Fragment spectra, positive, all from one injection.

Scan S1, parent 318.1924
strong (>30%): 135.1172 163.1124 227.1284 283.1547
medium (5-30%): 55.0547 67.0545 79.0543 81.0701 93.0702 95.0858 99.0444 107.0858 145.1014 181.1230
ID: C15H28NO6+; most likely C15H24O6 as [M+NH4]+. No structure assigned. RT = 5.0 min.
Peak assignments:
  m/z 55.0547 C4H7+
  m/z 67.0545 C5H7+
  m/z 79.0543 C6H7+
  m/z 81.0701 C6H9+
  m/z 93.0702 C7H9+
  m/z 95.0858 C7H11+
  m/z 99.0444 C5H7O2+
  m/z 107.0858 C8H11+
  m/z 135.1172 C10H15+
  m/z 145.1014 C11H13+
  m/z 163.1124 C11H15O+
  m/z 181.1230 C11H17O2+
  m/z 227.1284 C12H19O4+
  m/z 283.1547 C15H23O5+

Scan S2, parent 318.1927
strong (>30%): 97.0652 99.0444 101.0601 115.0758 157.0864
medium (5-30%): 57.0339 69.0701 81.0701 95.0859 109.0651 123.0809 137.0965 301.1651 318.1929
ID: Composition C15H28NO6+; not identified further. RT = 5.1 min.
Peak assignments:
  m/z 57.0339 C3H5O+
  m/z 69.0701 C5H9+
  m/z 81.0701 C6H9+
  m/z 95.0859 C7H11+
  m/z 97.0652 C6H9O+
  m/z 99.0444 C5H7O2+
  m/z 101.0601 C5H9O2+
  m/z 109.0651 C7H9O+
  m/z 115.0758 C6H11O2+
  m/z 123.0809 C8H11O+
  m/z 137.0965 C9H13O+
  m/z 157.0864 C8H13O3+
  m/z 301.1651 C15H25O6+
  m/z 318.1929 C15H28NO6+ (precursor)

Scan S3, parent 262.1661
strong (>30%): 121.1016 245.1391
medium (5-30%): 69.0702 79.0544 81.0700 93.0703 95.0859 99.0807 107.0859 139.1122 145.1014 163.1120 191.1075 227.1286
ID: Composition C12H24NO5+; not identified further. RT = 5.0 min.
Peak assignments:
  m/z 69.0702 C5H9+
  m/z 79.0544 C6H7+
  m/z 81.0700 C6H9+
  m/z 93.0703 C7H9+
  m/z 95.0859 C7H11+
  m/z 99.0807 C6H11O+
  m/z 107.0859 C8H11+
  m/z 121.1016 C9H13+
  m/z 139.1122 C9H15O+
  m/z 145.1014 C11H13+
  m/z 163.1120 C11H15O+
  m/z 191.1075 C12H15O2+
  m/z 227.1286 C12H19O4+
  m/z 245.1391 C12H21O5+

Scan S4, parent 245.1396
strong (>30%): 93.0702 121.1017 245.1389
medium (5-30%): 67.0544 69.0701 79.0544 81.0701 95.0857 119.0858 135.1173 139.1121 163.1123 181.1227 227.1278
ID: Composition C12H21O5+; not identified further. RT = 5.0 min.
Peak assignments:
  m/z 67.0544 C5H7+
  m/z 69.0701 C5H9+
  m/z 79.0544 C6H7+
  m/z 81.0701 C6H9+
  m/z 93.0702 C7H9+
  m/z 95.0857 C7H11+
  m/z 119.0858 C9H11+
  m/z 121.1017 C9H13+
  m/z 135.1173 C10H15+
  m/z 139.1121 C9H15O+
  m/z 163.1123 C11H15O+
  m/z 181.1227 C11H17O2+
  m/z 227.1278 C12H19O4+
  m/z 245.1389 C12H21O5+ (precursor)

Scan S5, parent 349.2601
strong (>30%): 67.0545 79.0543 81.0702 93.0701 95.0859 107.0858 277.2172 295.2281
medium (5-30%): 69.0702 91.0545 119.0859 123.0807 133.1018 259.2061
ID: C18H37O6+; most likely C18H36O6 as [M+H]+. No structure assigned. RT = 5.1 min.
Structure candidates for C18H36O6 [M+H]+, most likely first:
  0.19 9,10,12,13-Tetrahydroxyoctadecanoic acid, CCCCCC(O)C(O)CC(O)C(O)CCCCCCCC(=O)O
  0.05 O=C(O)CCCCCCCC(O)CCC(O)C(O)CCCCCO (in silico)
  0.76 something else
Peak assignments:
  m/z 67.0545 C5H7+
  m/z 69.0702 C5H9+
  m/z 79.0543 C6H7+
  m/z 81.0702 C6H9+
  m/z 91.0545 C7H7+
  m/z 93.0701 C7H9+
  m/z 95.0859 C7H11+
  m/z 107.0858 C8H11+
  m/z 119.0859 C9H11+
  m/z 123.0807 C8H11O+
  m/z 133.1018 C10H13+
  m/z 259.2061 C18H27O+
  m/z 277.2172 C18H29O2+
  m/z 295.2281 C18H31O3+

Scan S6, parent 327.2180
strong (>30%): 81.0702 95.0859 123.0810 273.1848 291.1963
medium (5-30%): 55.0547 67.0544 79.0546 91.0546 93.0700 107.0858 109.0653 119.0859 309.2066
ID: Composition C18H31O5+; not identified further. RT = 5.2 min.
Peak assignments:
  m/z 55.0547 C4H7+
  m/z 67.0544 C5H7+
  m/z 79.0546 C6H7+
  m/z 81.0702 C6H9+
  m/z 91.0546 C7H7+
  m/z 93.0700 C7H9+
  m/z 95.0859 C7H11+
  m/z 107.0858 C8H11+
  m/z 109.0653 C7H9O+
  m/z 119.0859 C9H11+
  m/z 123.0810 C8H11O+
  m/z 273.1848 C18H25O2+
  m/z 291.1963 C18H27O3+
  m/z 309.2066 C18H29O4+

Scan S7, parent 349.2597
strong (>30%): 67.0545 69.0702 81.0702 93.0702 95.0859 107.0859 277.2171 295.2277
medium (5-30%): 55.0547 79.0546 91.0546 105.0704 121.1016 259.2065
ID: C18H37O6+; most likely C18H36O6 as [M+H]+. No structure assigned. RT = 5.1 min.
Structure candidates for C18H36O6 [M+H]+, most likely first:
  0.19 9,10,12,13-Tetrahydroxyoctadecanoic acid, CCCCCC(O)C(O)CC(O)C(O)CCCCCCCC(=O)O
  0.05 O=C(O)CCCCCCCC(O)CCC(O)C(O)CCCCCO (in silico)
  0.76 something else
Peak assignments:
  m/z 55.0547 C4H7+
  m/z 67.0545 C5H7+
  m/z 69.0702 C5H9+
  m/z 79.0546 C6H7+
  m/z 81.0702 C6H9+
  m/z 91.0546 C7H7+
  m/z 93.0702 C7H9+
  m/z 95.0859 C7H11+
  m/z 105.0704 C8H9+
  m/z 107.0859 C8H11+
  m/z 121.1016 C9H13+
  m/z 259.2065 C18H27O+
  m/z 277.2171 C18H29O2+
  m/z 295.2277 C18H31O3+

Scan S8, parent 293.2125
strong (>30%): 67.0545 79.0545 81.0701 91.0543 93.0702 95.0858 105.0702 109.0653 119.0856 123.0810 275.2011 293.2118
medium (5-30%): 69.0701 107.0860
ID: Composition C18H29O3+; not identified further. RT = 5.0 min.
Peak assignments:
  m/z 67.0545 C5H7+
  m/z 69.0701 C5H9+
  m/z 79.0545 C6H7+
  m/z 81.0701 C6H9+
  m/z 91.0543 C7H7+
  m/z 93.0702 C7H9+
  m/z 95.0858 C7H11+
  m/z 105.0702 C8H9+
  m/z 107.0860 C8H11+
  m/z 109.0653 C7H9O+
  m/z 119.0856 C9H11+
  m/z 123.0810 C8H11O+
  m/z 275.2011 C18H27O2+
  m/z 293.2118 C18H29O3+ (precursor)

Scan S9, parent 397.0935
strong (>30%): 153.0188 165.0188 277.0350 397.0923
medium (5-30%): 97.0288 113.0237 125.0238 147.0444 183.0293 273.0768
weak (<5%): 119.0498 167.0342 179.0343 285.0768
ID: C21H17O8+; most likely C21H16O8 as [M+H]+. No structure assigned. RT = 5.1 min.
Peak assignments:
  m/z 97.0288 C5H5O2+
  m/z 113.0237 C5H5O3+
  m/z 125.0238 C6H5O3+
  m/z 147.0444 C9H7O2+
  m/z 153.0188 C7H5O4+
  m/z 165.0188 C8H5O4+
  m/z 183.0293 C8H7O5+
  m/z 273.0768 C15H13O5+
  m/z 277.0350 C13H9O7+
  m/z 285.0768 C16H13O5+
  m/z 397.0923 C21H17O8+ (precursor)

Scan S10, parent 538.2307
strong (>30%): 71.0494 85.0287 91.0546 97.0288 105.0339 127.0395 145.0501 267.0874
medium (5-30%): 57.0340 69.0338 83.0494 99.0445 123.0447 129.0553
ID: C26H36NO11+; most likely C26H32O11 as [M+NH4]+. No structure assigned. RT = 5.1 min.
Peak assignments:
  m/z 57.0340 C3H5O+
  m/z 69.0338 C4H5O+
  m/z 71.0494 C4H7O+
  m/z 83.0494 C5H7O+
  m/z 85.0287 C4H5O2+
  m/z 91.0546 C7H7+
  m/z 97.0288 C5H5O2+
  m/z 99.0445 C5H7O2+
  m/z 105.0339 C7H5O+
  m/z 123.0447 C7H7O2+
  m/z 127.0395 C6H7O3+
  m/z 129.0553 C6H9O3+
  m/z 145.0501 C6H9O4+
  m/z 267.0874 C13H15O6+

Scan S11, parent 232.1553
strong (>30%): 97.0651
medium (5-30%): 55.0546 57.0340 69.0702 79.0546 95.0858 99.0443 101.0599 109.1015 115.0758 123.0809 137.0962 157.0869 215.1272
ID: Composition C11H22NO4+; not identified further. RT = 5.1 min.
Peak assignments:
  m/z 55.0546 C4H7+
  m/z 57.0340 C3H5O+
  m/z 69.0702 C5H9+
  m/z 79.0546 C6H7+
  m/z 95.0858 C7H11+
  m/z 97.0651 C6H9O+
  m/z 99.0443 C5H7O2+
  m/z 101.0599 C5H9O2+
  m/z 109.1015 C8H13+
  m/z 115.0758 C6H11O2+
  m/z 123.0809 C8H11O+
  m/z 137.0962 C9H13O+
  m/z 157.0869 C8H13O3+
  m/z 215.1272 C11H19O4+

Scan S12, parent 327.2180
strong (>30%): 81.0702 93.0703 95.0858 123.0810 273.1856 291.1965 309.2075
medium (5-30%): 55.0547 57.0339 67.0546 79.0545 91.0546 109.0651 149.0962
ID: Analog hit: FA 18:2;O3 | [M+H-H2O]+ | delta +15.9949 | +O. That gives C18H31O5+. The link is tentative. RT = 5.2 min.
Peak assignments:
  m/z 55.0547 C4H7+
  m/z 67.0546 C5H7+
  m/z 79.0545 C6H7+
  m/z 81.0702 C6H9+
  m/z 91.0546 C7H7+
  m/z 93.0703 C7H9+
  m/z 95.0858 C7H11+
  m/z 109.0651 C7H9O+
  m/z 123.0810 C8H11O+
  m/z 149.0962 C10H13O+
  m/z 273.1856 C18H25O2+
  m/z 291.1965 C18H27O3+
  m/z 309.2075 C18H29O4+

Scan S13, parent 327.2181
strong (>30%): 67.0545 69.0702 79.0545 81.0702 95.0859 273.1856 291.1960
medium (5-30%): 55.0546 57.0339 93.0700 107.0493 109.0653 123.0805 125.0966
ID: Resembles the [M+H-H2O]+ spectrum of FA 18:2;O3 (m/z 311.2217); the precursor differs by +O. That gives C18H31O5+. The scaffold is a hypothesis. RT = 5.0 min.
Peak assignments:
  m/z 55.0546 C4H7+
  m/z 67.0545 C5H7+
  m/z 69.0702 C5H9+
  m/z 79.0545 C6H7+
  m/z 81.0702 C6H9+
  m/z 93.0700 C7H9+
  m/z 95.0859 C7H11+
  m/z 107.0493 C7H7O+
  m/z 109.0653 C7H9O+
  m/z 123.0805 C8H11O+
  m/z 125.0966 C8H13O+
  m/z 273.1856 C18H25O2+
  m/z 291.1960 C18H27O3+

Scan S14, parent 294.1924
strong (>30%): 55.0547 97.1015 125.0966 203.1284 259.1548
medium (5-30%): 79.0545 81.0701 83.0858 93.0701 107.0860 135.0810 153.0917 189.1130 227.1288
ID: C13H28NO6+; most likely C13H24O6 as [M+NH4]+. No structure assigned. RT = 5.2 min.
Structure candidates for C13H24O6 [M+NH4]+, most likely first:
  0.09 9-O-(2,3-dihydroxypropyl) 1-O-methyl nonanedioate, COC(=O)CCCCCCCC(=O)OCC(O)CO (in silico)
  0.03 COC(=O)CCCCCCCC(=O)OC(CO)CO (in silico)
  0.88 something else
Peak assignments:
  m/z 55.0547 C4H7+
  m/z 79.0545 C6H7+
  m/z 81.0701 C6H9+
  m/z 83.0858 C6H11+
  m/z 93.0701 C7H9+
  m/z 97.1015 C7H13+
  m/z 107.0860 C8H11+
  m/z 125.0966 C8H13O+
  m/z 135.0810 C9H11O+
  m/z 153.0917 C9H13O2+
  m/z 189.1130 C9H17O4+
  m/z 203.1284 C10H19O4+
  m/z 227.1288 C12H19O4+
  m/z 259.1548 C13H23O5+

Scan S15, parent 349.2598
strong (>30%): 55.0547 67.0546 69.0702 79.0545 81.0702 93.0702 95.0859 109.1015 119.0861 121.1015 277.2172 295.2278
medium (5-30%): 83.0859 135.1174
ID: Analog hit: FA 18:1;O2 | [M+H]+ | delta +34.0055 | +H2O2. So [M+H]+ of C18H36O6. The link is tentative. RT = 5.2 min.
Peak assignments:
  m/z 55.0547 C4H7+
  m/z 67.0546 C5H7+
  m/z 69.0702 C5H9+
  m/z 79.0545 C6H7+
  m/z 81.0702 C6H9+
  m/z 83.0859 C6H11+
  m/z 93.0702 C7H9+
  m/z 95.0859 C7H11+
  m/z 109.1015 C8H13+
  m/z 119.0861 C9H11+
  m/z 121.1015 C9H13+
  m/z 135.1174 C10H15+
  m/z 277.2172 C18H29O2+
  m/z 295.2278 C18H31O3+

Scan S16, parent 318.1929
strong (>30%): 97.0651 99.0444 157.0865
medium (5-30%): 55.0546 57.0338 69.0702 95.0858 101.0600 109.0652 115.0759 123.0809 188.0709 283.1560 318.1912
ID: Composition C15H28NO6+; not identified further. RT = 5.1 min.
Peak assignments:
  m/z 55.0546 C4H7+
  m/z 57.0338 C3H5O+
  m/z 69.0702 C5H9+
  m/z 95.0858 C7H11+
  m/z 97.0651 C6H9O+
  m/z 99.0444 C5H7O2+
  m/z 101.0600 C5H9O2+
  m/z 109.0652 C7H9O+
  m/z 115.0759 C6H11O2+
  m/z 123.0809 C8H11O+
  m/z 157.0865 C8H13O3+
  m/z 283.1560 C15H23O5+
  m/z 318.1912 C15H28NO6+ (precursor)

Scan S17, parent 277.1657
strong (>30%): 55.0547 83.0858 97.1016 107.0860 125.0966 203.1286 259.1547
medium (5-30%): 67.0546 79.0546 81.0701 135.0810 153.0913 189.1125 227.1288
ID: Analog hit: Azelaic acid | O=C(O)CCCCCCCC(=O)O | [M+H]+ | delta +88.0524 | +C4H8O2. That gives C13H24O6 ([M+H]+). The scaffold is a hypothesis. RT = 5.2 min.
Peak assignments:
  m/z 55.0547 C4H7+
  m/z 67.0546 C5H7+
  m/z 79.0546 C6H7+
  m/z 81.0701 C6H9+
  m/z 83.0858 C6H11+
  m/z 97.1016 C7H13+
  m/z 107.0860 C8H11+
  m/z 125.0966 C8H13O+
  m/z 135.0810 C9H11O+
  m/z 189.1125 C9H17O4+
  m/z 259.1547 C13H23O5+

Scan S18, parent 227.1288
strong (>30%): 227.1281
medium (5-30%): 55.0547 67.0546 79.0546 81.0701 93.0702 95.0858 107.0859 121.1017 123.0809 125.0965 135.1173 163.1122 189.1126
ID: Composition C12H19O4+; not identified further. RT = 5.3 min.
Peak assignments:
  m/z 55.0547 C4H7+
  m/z 67.0546 C5H7+
  m/z 79.0546 C6H7+
  m/z 81.0701 C6H9+
  m/z 93.0702 C7H9+
  m/z 95.0858 C7H11+
  m/z 107.0859 C8H11+
  m/z 121.1017 C9H13+
  m/z 123.0809 C8H11O+
  m/z 125.0965 C8H13O+
  m/z 135.1173 C10H15+
  m/z 163.1122 C11H15O+
  m/z 189.1126 C9H17O4+
  m/z 227.1281 C12H19O4+ (precursor)

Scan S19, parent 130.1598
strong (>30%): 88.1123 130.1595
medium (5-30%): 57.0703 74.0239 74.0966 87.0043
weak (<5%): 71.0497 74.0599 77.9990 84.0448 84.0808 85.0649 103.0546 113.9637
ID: Composition C8H20N+; not identified further. RT = 5.0 min.
Peak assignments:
  m/z 57.0703 C4H9+
  m/z 74.0966 C4H12N+
  m/z 88.1123 C5H14N+
  m/z 130.1595 C8H20N+ (precursor)

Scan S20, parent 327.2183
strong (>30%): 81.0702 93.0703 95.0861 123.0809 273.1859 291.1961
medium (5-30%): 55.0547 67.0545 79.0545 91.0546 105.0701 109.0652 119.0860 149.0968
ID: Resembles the [M+H-H2O]+ spectrum of FA 18:2;O3 (m/z 311.2217); the precursor differs by +O. That gives C18H31O5+. Suggests an extra oxygen (hydroxylated or oxidized form). The scaffold is a hypothesis. RT = 5.0 min.
Peak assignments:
  m/z 55.0547 C4H7+
  m/z 67.0545 C5H7+
  m/z 79.0545 C6H7+
  m/z 81.0702 C6H9+
  m/z 91.0546 C7H7+
  m/z 93.0703 C7H9+
  m/z 95.0861 C7H11+
  m/z 105.0701 C8H9+
  m/z 109.0652 C7H9O+
  m/z 119.0860 C9H11+
  m/z 123.0809 C8H11O+
  m/z 149.0968 C10H13O+
  m/z 273.1859 C18H25O2+
  m/z 291.1961 C18H27O3+

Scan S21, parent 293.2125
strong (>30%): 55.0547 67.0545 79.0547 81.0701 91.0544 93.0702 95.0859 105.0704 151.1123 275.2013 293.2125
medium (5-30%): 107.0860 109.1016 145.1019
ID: Composition C18H29O3+; not identified further. Likely class: Fatty Acyls. RT = 5.2 min.
Peak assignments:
  m/z 55.0547 C4H7+
  m/z 67.0545 C5H7+
  m/z 79.0547 C6H7+
  m/z 81.0701 C6H9+
  m/z 91.0544 C7H7+
  m/z 93.0702 C7H9+
  m/z 95.0859 C7H11+
  m/z 105.0704 C8H9+
  m/z 107.0860 C8H11+
  m/z 109.1016 C8H13+
  m/z 145.1019 C11H13+
  m/z 151.1123 C10H15O+
  m/z 275.2013 C18H27O2+
  m/z 293.2125 C18H29O3+ (precursor)

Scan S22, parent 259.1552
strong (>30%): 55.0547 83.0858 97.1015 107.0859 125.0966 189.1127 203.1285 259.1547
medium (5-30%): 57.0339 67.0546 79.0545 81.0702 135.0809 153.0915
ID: Level 3: related to the [M+H]+ ion of Diethyl 2-methyl-3-oxosuccinate, CCOC(=O)C(=O)C(C)C(=O)OCC, with +C4H8 (+56.0626 Da). Formula C13H22O5, [M+H]+. The scaffold is a hypothesis. Possibly an in-source product of S17. RT = 5.2 min.
Peak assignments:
  m/z 55.0547 C4H7+
  m/z 57.0339 C3H5O+
  m/z 67.0546 C5H7+
  m/z 79.0545 C6H7+
  m/z 81.0702 C6H9+
  m/z 83.0858 C6H11+
  m/z 97.1015 C7H13+
  m/z 107.0859 C8H11+
  m/z 125.0966 C8H13O+
  m/z 135.0809 C9H11O+
  m/z 153.0915 C9H13O2+
  m/z 203.1285 C10H19O4+
  m/z 259.1547 C13H23O5+ (precursor)

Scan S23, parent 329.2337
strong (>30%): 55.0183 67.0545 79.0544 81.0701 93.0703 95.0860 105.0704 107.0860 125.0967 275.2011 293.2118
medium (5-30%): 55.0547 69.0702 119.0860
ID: Composition C18H33O5+; not identified further. RT = 5.0 min.
Peak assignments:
  m/z 55.0183 C3H3O+
  m/z 55.0547 C4H7+
  m/z 67.0545 C5H7+
  m/z 69.0702 C5H9+
  m/z 79.0544 C6H7+
  m/z 81.0701 C6H9+
  m/z 93.0703 C7H9+
  m/z 95.0860 C7H11+
  m/z 105.0704 C8H9+
  m/z 107.0860 C8H11+
  m/z 119.0860 C9H11+
  m/z 125.0967 C8H13O+
  m/z 275.2011 C18H27O2+
  m/z 293.2118 C18H29O3+

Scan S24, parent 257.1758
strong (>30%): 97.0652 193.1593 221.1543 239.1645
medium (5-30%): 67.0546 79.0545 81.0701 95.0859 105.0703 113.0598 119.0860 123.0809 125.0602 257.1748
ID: C14H25O4+; most likely C14H24O4 as [M+H]+. No structure assigned. RT = 5.2 min.
Peak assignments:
  m/z 67.0546 C5H7+
  m/z 79.0545 C6H7+
  m/z 81.0701 C6H9+
  m/z 95.0859 C7H11+
  m/z 97.0652 C6H9O+
  m/z 105.0703 C8H9+
  m/z 113.0598 C6H9O2+
  m/z 119.0860 C9H11+
  m/z 123.0809 C8H11O+
  m/z 125.0602 C7H9O2+
  m/z 193.1593 C13H21O+
  m/z 221.1543 C14H21O2+
  m/z 239.1645 C14H23O3+
  m/z 257.1748 C14H25O4+ (precursor)

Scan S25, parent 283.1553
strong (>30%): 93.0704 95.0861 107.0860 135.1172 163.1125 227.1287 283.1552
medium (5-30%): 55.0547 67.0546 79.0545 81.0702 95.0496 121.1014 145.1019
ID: Composition C15H23O5+; not identified further. RT = 5.0 min.
Peak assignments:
  m/z 55.0547 C4H7+
  m/z 67.0546 C5H7+
  m/z 79.0545 C6H7+
  m/z 81.0702 C6H9+
  m/z 93.0704 C7H9+
  m/z 95.0496 C6H7O+
  m/z 95.0861 C7H11+
  m/z 107.0860 C8H11+
  m/z 121.1014 C9H13+
  m/z 135.1172 C10H15+
  m/z 145.1019 C11H13+
  m/z 163.1125 C11H15O+
  m/z 227.1287 C12H19O4+
  m/z 283.1552 C15H23O5+ (precursor)

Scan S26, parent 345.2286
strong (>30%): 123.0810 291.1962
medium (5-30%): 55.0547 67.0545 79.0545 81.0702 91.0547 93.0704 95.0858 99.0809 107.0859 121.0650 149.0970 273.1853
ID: C18H33O6+; most likely C18H32O6 as [M+H]+. No structure assigned. RT = 5.2 min.
Structure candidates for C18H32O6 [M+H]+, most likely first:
  0.07 delta14-10-PhytoF, CCC(O)C=CC1OC(C(O)CCCCCCCC(=O)O)CC1O
  0.06 FA 18:2+4O, CCC(O)C1CC(O)C(C=CC(O)CCCCCCCC(=O)O)O1
  0.04 delta10-13-PhytoF, CCC1OC(C(O)C=CC(O)CCCCCCCC(=O)O)CC1O
  0.04 delta14-9-PhytoF, CCC(O)C=CC(O)C1CC(O)C(CCCCCCCC(=O)O)O1
  0.79 something else
Peak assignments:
  m/z 55.0547 C4H7+
  m/z 67.0545 C5H7+
  m/z 79.0545 C6H7+
  m/z 81.0702 C6H9+
  m/z 91.0547 C7H7+
  m/z 93.0704 C7H9+
  m/z 95.0858 C7H11+
  m/z 99.0809 C6H11O+
  m/z 107.0859 C8H11+
  m/z 121.0650 C8H9O+
  m/z 123.0810 C8H11O+
  m/z 149.0970 C10H13O+
  m/z 273.1853 C18H25O2+
  m/z 291.1962 C18H27O3+

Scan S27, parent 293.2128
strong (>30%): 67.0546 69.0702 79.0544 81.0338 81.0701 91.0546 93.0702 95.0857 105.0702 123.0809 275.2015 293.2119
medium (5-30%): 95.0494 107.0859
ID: Composition C18H29O3+; not identified further. RT = 4.9 min.
Peak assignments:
  m/z 67.0546 C5H7+
  m/z 69.0702 C5H9+
  m/z 79.0544 C6H7+
  m/z 81.0338 C5H5O+
  m/z 81.0701 C6H9+
  m/z 91.0546 C7H7+
  m/z 93.0702 C7H9+
  m/z 95.0494 C6H7O+
  m/z 95.0857 C7H11+
  m/z 105.0702 C8H9+
  m/z 107.0859 C8H11+
  m/z 123.0809 C8H11O+
  m/z 275.2015 C18H27O2+
  m/z 293.2119 C18H29O3+ (precursor)

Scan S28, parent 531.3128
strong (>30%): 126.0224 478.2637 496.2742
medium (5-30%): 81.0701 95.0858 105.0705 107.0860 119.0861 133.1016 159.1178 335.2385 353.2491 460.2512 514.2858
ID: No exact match. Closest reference: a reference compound, CC(CCC(=O)O)C1CCC2C3C(O)CC4CC(NCCS(=O)(=O)O)CCC4(C)C3CCC12C ([M+NH4]+ 517.3306), shifted by +13.9793 (+O -H2). Likely C26H43NO7S, observed as [M+NH4]+. Most simply CH2 oxidized to a carbonyl, position undetermined. The scaffold is a hypothesis. RT = 5.2 min.
Peak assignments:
  m/z 81.0701 C6H9+
  m/z 95.0858 C7H11+
  m/z 105.0705 C8H9+
  m/z 107.0860 C8H11+
  m/z 119.0861 C9H11+
  m/z 126.0224 C2H8NO3S+
  m/z 133.1016 C10H13+
  m/z 159.1178 C12H15+
  m/z 460.2512 C26H38NO4S+
  m/z 478.2637 C26H40NO5S+
  m/z 496.2742 C26H42NO6S+
  m/z 514.2858 C26H44NO7S+

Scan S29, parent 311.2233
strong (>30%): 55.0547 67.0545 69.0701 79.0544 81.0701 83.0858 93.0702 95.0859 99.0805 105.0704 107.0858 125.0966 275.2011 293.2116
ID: Composition C18H31O4+; not identified further. RT = 4.9 min.
Peak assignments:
  m/z 55.0547 C4H7+
  m/z 67.0545 C5H7+
  m/z 69.0701 C5H9+
  m/z 79.0544 C6H7+
  m/z 81.0701 C6H9+
  m/z 83.0858 C6H11+
  m/z 93.0702 C7H9+
  m/z 95.0859 C7H11+
  m/z 99.0805 C6H11O+
  m/z 105.0704 C8H9+
  m/z 107.0858 C8H11+
  m/z 125.0966 C8H13O+
  m/z 275.2011 C18H27O2+
  m/z 293.2116 C18H29O3+

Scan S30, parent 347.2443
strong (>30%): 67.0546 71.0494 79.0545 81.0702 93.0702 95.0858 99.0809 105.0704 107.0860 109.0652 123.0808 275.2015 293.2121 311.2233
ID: C18H35O6+; most likely C18H34O6 as [M+H]+. No structure assigned. RT = 5.0 min.
Peak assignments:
  m/z 67.0546 C5H7+
  m/z 71.0494 C4H7O+
  m/z 79.0545 C6H7+
  m/z 81.0702 C6H9+
  m/z 93.0702 C7H9+
  m/z 95.0858 C7H11+
  m/z 99.0809 C6H11O+
  m/z 105.0704 C8H9+
  m/z 107.0860 C8H11+
  m/z 109.0652 C7H9O+
  m/z 123.0808 C8H11O+
  m/z 275.2015 C18H27O2+
  m/z 293.2121 C18H29O3+
  m/z 311.2233 C18H31O4+

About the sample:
Organism or sample type: Mus musculus
Instrument: Q Exactive
Title: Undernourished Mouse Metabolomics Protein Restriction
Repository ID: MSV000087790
